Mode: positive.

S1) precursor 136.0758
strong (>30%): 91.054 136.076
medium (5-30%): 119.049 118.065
The ion is C8H10NO+. Observed at 2.3 min.
Annotated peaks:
91.054 C7H7+ (CH3NO lost)
118.065 C8H8N+ (H2O lost)
119.049 C8H7O+ (NH3 lost)
136.076 C8H10NO+ precursor

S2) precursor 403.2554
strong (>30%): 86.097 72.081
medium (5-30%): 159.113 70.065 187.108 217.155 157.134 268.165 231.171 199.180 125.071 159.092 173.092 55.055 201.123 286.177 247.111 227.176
Likely formula C18H34N4O6 ([M+H]+, ion C18H35N4O6+). Observed at 2.3 min.
Annotated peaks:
55.055 C4H7+
70.065 C4H8N+
72.081 C4H10N+
86.097 C5H12N+
125.071 C6H9N2O+
157.134 C8H17N2O+
159.092 C10H11N2+
159.113 C7H15N2O2+
173.092 C7H13N2O3+
187.108 C8H15N2O3+
199.180 C11H23N2O+
201.123 C9H17N2O3+
217.155 C10H21N2O3+
227.176 C12H23N2O2+
231.171 C11H23N2O3+
268.165 C13H22N3O3+
286.177 C13H24N3O4+

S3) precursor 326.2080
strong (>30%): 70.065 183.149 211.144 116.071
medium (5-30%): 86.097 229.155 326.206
Likely formula C16H27N3O4 ([M+H]+, ion C16H28N3O4+). Class: Carboxylic acids and derivatives. Observed at 2.3 min.
Annotated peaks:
70.065 C4H8N+
86.097 C5H12N+
116.071 C5H10NO2+
183.149 C10H19N2O+
211.144 C11H19N2O2+
229.155 C11H21N2O3+ (C5H7NO lost)
326.206 C16H28N3O4+ precursor
Possible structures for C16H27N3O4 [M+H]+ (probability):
Pro-Leu-Pro, CC(C)CC(NC(=O)C1CCCN1)C(=O)N1CCCC1C(=O)O 21%
Pro-Ile-Pro, CCC(C)C(NC(=O)C1CCCN1)C(=O)N1CCCC1C(=O)O 18%
none of these 61%

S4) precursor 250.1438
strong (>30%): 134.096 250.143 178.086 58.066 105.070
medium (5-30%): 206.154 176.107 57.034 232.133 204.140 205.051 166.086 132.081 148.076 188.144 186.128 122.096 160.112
The ion is C14H20NO3+. Observed at 2.3 min.
Annotated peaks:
57.034 C3H5O+
58.066 C3H8N+
105.070 C8H9+
122.096 C8H12N+
132.081 C9H10N+
134.096 C9H12N+
148.076 C9H10NO+
160.112 C11H14N+ (C3H6O3 lost)
166.086 C9H12NO2+ (C5H8O lost)
176.107 C11H14NO+ (C3H6O2 lost)
178.086 C10H12NO2+ (C4H8O lost)
186.128 C13H16N+ (CH2O2 + H2O lost)
188.144 C13H18N+ (CH2O3 lost)
206.154 C13H20NO+ (CO2 lost)
232.133 C14H18NO2+ (H2O lost)
250.143 C14H20NO3+ precursor

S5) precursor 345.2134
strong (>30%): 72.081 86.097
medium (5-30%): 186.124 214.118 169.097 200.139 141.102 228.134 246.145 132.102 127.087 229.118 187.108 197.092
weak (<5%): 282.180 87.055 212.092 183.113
Likely formula C15H28N4O5 ([M+H]+, ion C15H29N4O5+). Class: Polypeptides. Observed at 2.4 min.
Annotated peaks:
72.081 C4H10N+
86.097 C5H12N+
87.055 C3H7N2O+
127.087 C6H11N2O+
132.102 C6H14NO2+
141.102 C7H13N2O+
169.097 C8H13N2O2+
183.113 C9H15N2O2+
186.124 C8H16N3O2+
187.108 C8H15N2O3+
197.092 C9H13N2O3+
200.139 C9H18N3O2+
212.092 C10H14NO4+
214.118 C9H16N3O3+
228.134 C10H18N3O3+
229.118 C10H17N2O4+
246.145 C10H20N3O4+ (C5H9NO lost)
Possible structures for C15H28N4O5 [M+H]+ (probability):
Val-Asn-Ile, CCC(C)C(NC(=O)C(CC(N)=O)NC(=O)C(N)C(C)C)C(=O)O 17%
Val-Asn-Leu, CC(C)CC(NC(=O)C(CC(N)=O)NC(=O)C(N)C(C)C)C(=O)O 14%
none of these 69%

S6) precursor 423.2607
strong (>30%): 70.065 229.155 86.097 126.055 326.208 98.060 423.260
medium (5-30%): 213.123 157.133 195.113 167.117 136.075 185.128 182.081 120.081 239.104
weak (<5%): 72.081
Likely formula C21H34N4O5 ([M+H]+, ion C21H35N4O5+). Class: Polypeptides. Observed at 2.4 min.
Annotated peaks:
70.065 C4H8N+
72.081 C4H10N+
86.097 C5H12N+
98.060 C5H8NO+
120.081 C8H10N+
126.055 C6H8NO2+
136.075 C8H10NO+
157.133 C8H17N2O+
167.117 C9H15N2O+
182.081 C9H12NO3+
185.128 C9H17N2O2+
195.113 C10H15N2O2+
213.123 C10H17N2O3+
229.155 C11H21N2O3+
239.104 C11H15N2O4+
326.208 C16H28N3O4+ (C5H7NO lost)
423.260 C21H35N4O5+ precursor
Possible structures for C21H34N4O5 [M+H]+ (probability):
CC(C)CC(NC(=O)C1CCCN1C(=O)C1CCCN1C(=O)C1CCCN1)C(=O)O (in silico) 9%
CCC(C)C(NC(=O)C1CCCN1C(=O)C1CCCN1C(=O)C1CCCN1)C(=O)O (in silico) 9%
none of these 82%

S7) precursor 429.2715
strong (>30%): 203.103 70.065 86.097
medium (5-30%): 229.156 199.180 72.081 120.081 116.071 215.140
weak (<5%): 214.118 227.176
Likely formula C20H36N4O6 ([M+H]+, ion C20H37N4O6+). Class: Polypeptides. Observed at 2.4 min.
Annotated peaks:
70.065 C4H8N+
72.081 C4H10N+
86.097 C5H12N+
116.071 C5H10NO2+
120.081 C8H10N+
199.180 C11H23N2O+
203.103 C8H15N2O4+
214.118 C9H16N3O3+
215.140 C10H19N2O3+
227.176 C12H23N2O2+
229.156 C11H21N2O3+

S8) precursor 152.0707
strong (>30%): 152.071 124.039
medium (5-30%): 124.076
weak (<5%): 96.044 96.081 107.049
The ion is C8H10NO2+. Observed at 2.4 min.
Annotated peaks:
96.044 C5H6NO+ (C3H4O lost)
96.081 C6H10N+ (C2O2 lost)
107.049 C7H7O+ (CH3NO lost)
124.039 C6H6NO2+ (C2H4 lost)
124.076 C7H10NO+ (CO lost)
152.071 C8H10NO2+ precursor

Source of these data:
Source given for the study: environmental samples
Instrument: Q Exactive
Method: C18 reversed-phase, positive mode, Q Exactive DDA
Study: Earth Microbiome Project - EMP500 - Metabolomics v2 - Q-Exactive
